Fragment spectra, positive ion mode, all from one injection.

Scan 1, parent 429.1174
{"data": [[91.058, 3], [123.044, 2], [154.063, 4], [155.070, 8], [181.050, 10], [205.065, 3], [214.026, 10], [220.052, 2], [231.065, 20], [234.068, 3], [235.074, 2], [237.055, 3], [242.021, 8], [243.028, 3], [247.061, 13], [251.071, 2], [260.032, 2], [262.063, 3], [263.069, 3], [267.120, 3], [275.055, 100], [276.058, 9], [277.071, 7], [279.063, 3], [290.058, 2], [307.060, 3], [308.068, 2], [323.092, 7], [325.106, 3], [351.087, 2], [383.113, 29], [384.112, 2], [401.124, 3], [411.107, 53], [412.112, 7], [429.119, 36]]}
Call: Composition C22H21O9+; not identified further. Confidence 1.00. It comes off at 5.3 min.
Annotated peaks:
- 429.119 = precursor
- 411.107 = C22H19O8+ loss of H2O
- 383.113 = C21H19O7+ loss of CH2O2
- 323.092 = C19H15O5+ loss of C3H6O4
- 277.071 = C14H13O6+ loss of C8H8O3
- 275.055 = C14H11O6+ loss of C8H10O3
- 247.061 = C13H11O5+ loss of C9H10O4
- 231.065 = C13H11O4+ loss of C9H10O5
- 181.050 = C9H9O4+
- 155.070 = C8H11O3+

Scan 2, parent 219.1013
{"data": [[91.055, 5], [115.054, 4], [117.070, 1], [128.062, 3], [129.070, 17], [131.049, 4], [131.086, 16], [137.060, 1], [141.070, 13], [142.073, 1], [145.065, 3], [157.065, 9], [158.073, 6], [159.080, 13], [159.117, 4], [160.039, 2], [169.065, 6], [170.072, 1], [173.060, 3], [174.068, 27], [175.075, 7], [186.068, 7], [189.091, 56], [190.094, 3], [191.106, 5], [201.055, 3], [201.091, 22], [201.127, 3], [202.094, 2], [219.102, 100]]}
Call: Composition C13H15O3+; not identified further. Confidence 1.00. It comes off at 5.3 min.
Annotated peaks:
- 219.102 = precursor
- 201.091 = C13H13O2+ loss of H2O
- 189.091 = C12H13O2+ loss of CH2O
- 186.068 = C12H10O2+•
- 175.075 = C11H11O2+ loss of C2H4O
- 174.068 = C11H10O2+•
- 173.060 = C11H9O2+ loss of C2H6O
- 169.065 = C12H9O+ loss of CH6O2
- 159.080 = C11H11O+ loss of C2H4O2
- 158.073 = C11H10O+•
- 157.065 = C11H9O+ loss of C2H6O2
- 145.065 = C10H9O+ loss of C3H6O2
- 141.070 = C11H9+ loss of C2H6O3
- 131.086 = C10H11+ loss of C3H4O3
- 131.049 = C9H7O+ loss of C4H8O2
- 129.070 = C10H9+ loss of C3H6O3
- 115.054 = C9H7+ loss of C4H8O3
- 91.055 = C7H7+ loss of C6H8O3

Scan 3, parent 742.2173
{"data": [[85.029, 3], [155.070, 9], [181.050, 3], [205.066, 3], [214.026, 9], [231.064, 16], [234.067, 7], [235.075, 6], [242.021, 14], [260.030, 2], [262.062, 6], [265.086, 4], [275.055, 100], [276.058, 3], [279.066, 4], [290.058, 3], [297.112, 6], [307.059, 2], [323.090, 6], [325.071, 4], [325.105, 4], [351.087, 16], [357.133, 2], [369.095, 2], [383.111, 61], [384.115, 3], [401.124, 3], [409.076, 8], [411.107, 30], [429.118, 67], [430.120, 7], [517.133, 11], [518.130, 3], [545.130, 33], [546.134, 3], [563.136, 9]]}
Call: Likely formula C32H36O19 ([M+NH4]+, ion C32H40NO19+). Confidence 0.97. It comes off at 5.3 min.
Annotated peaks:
- 545.130 = C26H25O13+ loss of C6H15NO6
- 429.118 = C22H21O9+
- 411.107 = C22H19O8+
- 409.076 = C18H17O11+
- 351.087 = C20H15O6+
- 297.112 = C18H17O4+
- 275.055 = C14H11O6+
- 235.075 = C16H11O2+
- 155.070 = C8H11O3+

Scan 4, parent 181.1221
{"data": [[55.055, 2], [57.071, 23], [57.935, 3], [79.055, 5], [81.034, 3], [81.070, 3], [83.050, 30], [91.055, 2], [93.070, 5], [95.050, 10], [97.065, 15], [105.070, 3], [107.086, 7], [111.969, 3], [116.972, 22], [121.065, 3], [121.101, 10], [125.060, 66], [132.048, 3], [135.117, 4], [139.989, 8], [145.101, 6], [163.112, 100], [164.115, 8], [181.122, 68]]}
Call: Composition C11H17O2+; not identified further. Confidence 1.00. It comes off at 5.4 min.
Annotated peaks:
- 181.122 = precursor
- 163.112 = C11H15O+ loss of H2O
- 145.101 = C11H13+ loss of 2 H2O
- 125.060 = C7H9O2+ loss of C4H8
- 121.101 = C9H13+ loss of C2H4O2
- 107.086 = C8H11+ loss of C3H6O2
- 97.065 = C6H9O+ loss of C5H8O
- 95.050 = C6H7O+ loss of C5H10O
- 93.070 = C7H9+ loss of C4H8O2
- 83.050 = C5H7O+ loss of C6H10O
- 79.055 = C6H7+ loss of C5H10O2
- 57.071 = C4H9+ loss of C7H8O2

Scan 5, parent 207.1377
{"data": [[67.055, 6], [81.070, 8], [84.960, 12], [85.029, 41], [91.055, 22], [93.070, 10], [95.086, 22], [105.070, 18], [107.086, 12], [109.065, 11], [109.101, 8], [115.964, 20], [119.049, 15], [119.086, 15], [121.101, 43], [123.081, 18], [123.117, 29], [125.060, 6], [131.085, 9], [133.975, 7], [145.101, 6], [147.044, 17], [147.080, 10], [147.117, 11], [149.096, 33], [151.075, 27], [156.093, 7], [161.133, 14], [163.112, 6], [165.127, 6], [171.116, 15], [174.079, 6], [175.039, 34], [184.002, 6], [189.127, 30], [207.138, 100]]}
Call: Composition C13H19O2+; not identified further. Confidence 0.99. It comes off at 5.4 min.
Annotated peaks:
- 207.138 = precursor
- 189.127 = C13H17O+ loss of H2O
- 171.116 = C13H15+ loss of 2 H2O
- 165.127 = C11H17O+ loss of C2H2O
- 163.112 = C11H15O+ loss of C2H4O
- 161.133 = C12H17+ loss of CH2O2
- 156.093 = C12H12+•
- 151.075 = C9H11O2+ loss of C4H8
- 149.096 = C10H13O+ loss of C3H6O
- 147.117 = C11H15+ loss of C2H4O2
- 147.080 = C10H11O+ loss of C3H8O
- 145.101 = C11H13+ loss of C2H6O2
- 131.085 = C10H11+ loss of C3H8O2
- 125.060 = C7H9O2+ loss of C6H10
- 123.117 = C9H15+ loss of C4H4O2
- 123.081 = C8H11O+ loss of C5H8O
- 121.101 = C9H13+ loss of C4H6O2
- 119.086 = C9H11+ loss of C4H8O2
- 119.049 = C8H7O+ loss of C5H12O
- 109.101 = C8H13+ loss of C5H6O2
- 109.065 = C7H9O+ loss of C6H10O
- 107.086 = C8H11+ loss of C5H8O2
- 105.070 = C8H9+ loss of C5H10O2
- 95.086 = C7H11+ loss of C6H8O2
- 93.070 = C7H9+ loss of C6H10O2
- 91.055 = C7H7+ loss of C6H12O2
- 85.029 = C4H5O2+ loss of C9H14
- 81.070 = C6H9+ loss of C7H10O2
- 67.055 = C5H7+ loss of C8H12O2

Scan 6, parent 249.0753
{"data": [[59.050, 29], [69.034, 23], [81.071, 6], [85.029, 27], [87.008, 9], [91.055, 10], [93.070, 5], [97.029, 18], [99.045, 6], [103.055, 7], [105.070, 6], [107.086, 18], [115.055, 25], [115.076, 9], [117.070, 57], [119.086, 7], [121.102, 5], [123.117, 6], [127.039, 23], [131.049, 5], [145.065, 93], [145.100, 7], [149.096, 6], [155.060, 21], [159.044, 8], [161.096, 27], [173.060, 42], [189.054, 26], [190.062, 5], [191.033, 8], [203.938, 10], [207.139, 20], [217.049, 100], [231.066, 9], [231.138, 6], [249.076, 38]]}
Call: Likely formula C13H12O5 ([M+H]+, ion C13H13O5+). Confidence 0.76. It comes off at 5.4 min.
Annotated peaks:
- 249.076 = precursor
- 231.066 = C13H11O4+ loss of H2O
- 217.049 = C12H9O4+ loss of CH4O
- 189.054 = C11H9O3+ loss of C2H4O2
- 173.060 = C11H9O2+ loss of C2H4O3
- 161.096 = C11H13O+ loss of C2O4
- 159.044 = C10H7O2+ loss of C3H6O3
- 149.096 = C10H13O+ loss of C3O4
- 145.065 = C10H9O+ loss of C3H4O4
- 131.049 = C9H7O+ loss of C4H6O4
- 127.039 = C6H7O3+ loss of C7H6O2
- 119.086 = C9H11+ loss of C4H2O5
- 117.070 = C9H9+ loss of C4H4O5
- 115.055 = C9H7+ loss of C4H6O5
- 105.070 = C8H9+ loss of C5H4O5
- 103.055 = C8H7+ loss of C5H6O5
- 99.045 = C5H7O2+ loss of C8H6O3
- 97.029 = C5H5O2+ loss of C8H8O3
- 93.070 = C7H9+ loss of C6H4O5
- 91.055 = C7H7+ loss of C6H6O5
- 87.008 = C3H3O3+ loss of C10H10O2
- 85.029 = C4H5O2+ loss of C9H8O3
- 81.071 = C6H9+ loss of C7H4O5
- 69.034 = C4H5O+ loss of C9H8O4
- 59.050 = C3H7O+ loss of C10H6O4

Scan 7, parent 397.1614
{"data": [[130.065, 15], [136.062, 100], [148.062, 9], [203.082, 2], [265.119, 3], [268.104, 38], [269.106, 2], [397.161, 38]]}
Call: Likely formula C19H20N6O4 ([M+H]+, ion C19H21N6O4+). Likely class: Purine nucleosides. Confidence 1.00. It comes off at 5.5 min.
Chance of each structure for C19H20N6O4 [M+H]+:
- OCC1OC(n2cnc3c(NCc4c[nH]c5ccccc45)ncnc32)C(O)C1O (in silico), p=0.22
- none of these, p=0.78
Annotated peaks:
- 397.161 = precursor
- 268.104 = C10H14N5O4+ loss of C9H7N
- 136.062 = C5H6N5+
- 130.065 = C9H8N+

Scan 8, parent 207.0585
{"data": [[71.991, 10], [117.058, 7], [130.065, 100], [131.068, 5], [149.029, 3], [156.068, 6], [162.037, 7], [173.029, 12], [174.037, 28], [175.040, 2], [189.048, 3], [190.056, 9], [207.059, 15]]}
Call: Composition C10H11N2OS+; not identified further. Likely class: Indoles and derivatives. Confidence 1.00. It comes off at 5.5 min.
Annotated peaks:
- 207.059 = precursor
- 173.029 = C10H7NS+•
- 162.037 = C9H8NS+ loss of CH3NO
- 130.065 = C9H8N+ loss of CH3NOS
- 71.991 = C2H2NS+ loss of C8H9NO

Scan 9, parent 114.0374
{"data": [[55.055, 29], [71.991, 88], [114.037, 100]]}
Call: Composition C5H8NS+; not identified further. Possibly formed in the source. Confidence 1.00. It comes off at 5.6 min.
Annotated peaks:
- 114.037 = precursor
- 71.991 = C2H2NS+ loss of C3H6
- 55.055 = C4H7+ loss of CHNS

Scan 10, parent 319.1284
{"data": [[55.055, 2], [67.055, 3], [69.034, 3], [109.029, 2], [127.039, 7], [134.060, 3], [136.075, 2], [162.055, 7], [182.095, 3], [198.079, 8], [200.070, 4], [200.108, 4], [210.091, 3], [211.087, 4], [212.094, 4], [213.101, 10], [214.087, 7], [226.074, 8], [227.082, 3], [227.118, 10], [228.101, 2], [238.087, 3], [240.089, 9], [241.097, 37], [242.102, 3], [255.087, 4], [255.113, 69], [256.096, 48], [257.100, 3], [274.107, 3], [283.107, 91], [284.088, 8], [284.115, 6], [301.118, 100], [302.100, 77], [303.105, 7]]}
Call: Composition C16H19N2O5+; not identified further. Confidence 0.99. It comes off at 5.7 min.
Chance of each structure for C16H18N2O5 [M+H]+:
- C=CC1=C(C)C(=O)NC1(O)C=C1NC(=O)C(CCC(=O)O)=C1C, p=0.18
- C=CC1=C(C)C(O)(C=C2NC(=O)C(CCC(=O)O)=C2C)NC1=O, p=0.07
- C=CC1=C(C)C(=O)NC1=CC1(O)NC(=O)C(CCC(=O)O)=C1C, p=0.06
- C=CC1=C(C)C(=CC2(O)NC(=O)C(CCC(=O)O)=C2C)NC1=O, p=0.04
- none of these, p=0.65
Annotated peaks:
- 301.118 = C16H17N2O4+ loss of H2O
- 283.107 = C16H15N2O3+ loss of 2 H2O
- 255.113 = C15H15N2O2+ loss of CH2O2 + H2O
- 241.097 = C14H13N2O2+ loss of C2H6O3
- 227.118 = C14H15N2O+ loss of C2H4O4
- 214.087 = C13H12NO2+ loss of C3H7NO3
- 162.055 = C9H8NO2+ loss of C7H11NO3
- 127.039 = C6H7O3+ loss of C10H12N2O2

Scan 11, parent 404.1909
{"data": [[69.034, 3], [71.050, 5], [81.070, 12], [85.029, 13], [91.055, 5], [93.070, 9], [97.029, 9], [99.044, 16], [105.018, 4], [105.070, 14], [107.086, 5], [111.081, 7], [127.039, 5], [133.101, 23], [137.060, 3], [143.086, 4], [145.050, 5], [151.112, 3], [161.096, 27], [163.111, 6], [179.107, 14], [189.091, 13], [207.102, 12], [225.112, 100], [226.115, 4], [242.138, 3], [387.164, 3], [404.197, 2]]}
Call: Likely formula C18H26O9 ([M+NH4]+, ion C18H30NO9+). Confidence 0.98. It comes off at 5.7 min.
Annotated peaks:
- 404.197 = precursor
- 225.112 = C12H17O4+ loss of C6H13NO5
- 207.102 = C12H15O3+ loss of C6H15NO6
- 189.091 = C12H13O2+
- 179.107 = C11H15O2+
- 163.111 = C11H15O+
- 161.096 = C11H13O+
- 145.050 = C6H9O4+
- 143.086 = C11H11+
- 133.101 = C10H13+
- 127.039 = C6H7O3+
- 111.081 = C7H11O+
- 107.086 = C8H11+
- 105.070 = C8H9+
- 105.018 = C3H5O4+
- 99.044 = C5H7O2+
- 97.029 = C5H5O2+
- 93.070 = C7H9+
- 91.055 = C7H7+
- 85.029 = C4H5O2+
- 81.070 = C6H9+
- 71.050 = C4H7O+

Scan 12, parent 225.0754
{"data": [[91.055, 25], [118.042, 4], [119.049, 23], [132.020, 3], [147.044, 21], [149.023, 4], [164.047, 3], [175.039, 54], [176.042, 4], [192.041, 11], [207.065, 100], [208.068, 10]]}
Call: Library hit: Sinapic acid; C11H12O5; [M+H]+; O=C(O)C=Cc1cc(OC)c(O)c(OC)c1. Belongs to Cinnamic acids and derivatives. It comes off at 5.7 min.
Annotated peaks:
- 207.065 = C11H11O4+ loss of H2O
- 192.041 = C10H8O4+•
- 175.039 = C10H7O3+ loss of CH6O2
- 149.023 = C8H5O3+ loss of C3H8O2
- 147.044 = C9H7O2+ coumaroyl acylium
- 119.049 = C8H7O+ loss of C3H6O4
- 91.055 = C7H7+ benzyl/tropylium

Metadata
Sample metadata: run type: pooled QC
Title: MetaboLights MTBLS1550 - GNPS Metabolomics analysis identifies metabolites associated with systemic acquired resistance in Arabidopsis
